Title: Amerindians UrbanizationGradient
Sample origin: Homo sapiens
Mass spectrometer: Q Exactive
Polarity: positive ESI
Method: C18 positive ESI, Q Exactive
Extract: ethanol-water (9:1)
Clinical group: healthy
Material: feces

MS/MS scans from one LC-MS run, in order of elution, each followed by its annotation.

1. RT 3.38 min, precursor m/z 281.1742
127.112  1000 [C8H15O+] / 155.107  565 [C9H15O2+] / 177.091  448 [C11H13O2+] / 245.154  362 [C16H21O2+ loss of 2 H2O] / 195.102  350 [C11H15O3+ loss of C5H10O] / 71.049  344 [C4H7O+] / 159.081  232 / 263.165  211 [C16H23O3+ loss of H2O] / 281.174  191 [precursor] / 135.080  167 [C9H11O+] / 151.112  137 [C10H15O+] / 131.086  119 [C10H11+] / 81.070  112 [C6H9+] / 133.101  111 / 149.096  103 [C10H13O+] / 69.034  100 [C4H5O+] / 99.044  96 [C5H7O2+] / 137.096  95 [C9H13O+] / 221.154  94 [C14H21O2+ loss of C2H4O2] / 107.086  94 [C8H11+] / 93.070  92 [C7H9+] / 175.112  82 [C12H15O+] / 95.086  82 [C7H11+] / 183.102  79 [C10H15O3+ loss of C6H10O] / 181.086  78 [C10H13O3+] / 165.091  77 [C10H13O2+] / 99.081  75 [C6H11O+] / 262.144  73
Assignment: The ion is C16H25O4+.

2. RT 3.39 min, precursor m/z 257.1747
95.086  1000 [C7H11+] / 81.070  987 [C6H9+] / 201.149  861 [C11H21O3+ loss of C3H4O] / 137.133  579 [C10H17+] / 147.117  531 [C11H15+] / 83.086  505 [C6H11+] / 97.101  497 [C7H13+] / 257.173  472 [precursor] / 107.086  386 [C8H11+] / 125.096  381 / 55.055  353 [C4H7+] / 69.070  261 [C5H9+] / 71.050  257 [C4H7O+] / 67.055  251 [C5H7+] / 111.080  241 [C7H11O+] / 57.034  241 [C3H5O+] / 87.044  238 [C4H7O2+] / 93.070  227 [C7H9+] / 99.044  220 [C5H7O2+] / 105.070  219 [C8H9+] / 85.065  219 [C5H9O+] / 101.060  217 [C5H9O2+] / 121.101  215 / 109.101  207 [C8H13+] / 119.086  207 [C9H11+] / 133.101  193 / 99.081  188 [C6H11O+] / 79.055  184 [C6H7+]
Assignment: The ion is C14H25O4+.

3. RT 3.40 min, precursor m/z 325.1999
289.179  1000 [C18H25O3+ loss of 2 H2O] / 83.049  769 [C5H7O+] / 325.200  732 [precursor] / 123.081  726 / 307.190  715 [C18H27O4+ loss of H2O] / 95.086  693 [C7H11+] / 125.096  667 / 107.086  595 [C8H11+] / 81.070  577 [C6H9+] / 109.101  574 [C8H13+] / 99.044  551 [C5H7O2+] / 109.065  545 [C7H9O+] / 153.091  538 [C9H13O2+] / 93.070  534 [C7H9+] / 119.086  508 [C9H11+] / 149.096  502 [C10H13O+] / 137.096  497 [C9H13O+] / 135.081  496 [C9H11O+] / 165.091  475 [C10H13O2+] / 95.049  415 [C6H7O+] / 133.101  411 / 183.102  398 [C10H15O3+] / 121.101  391 / 97.065  365 [C6H9O+] / 193.123  353 [C12H17O2+] / 111.081  348 [C7H11O+] / 71.050  337 [C4H7O+] / 151.112  336 [C10H15O+]
Assignment: The ion is C18H29O5+.
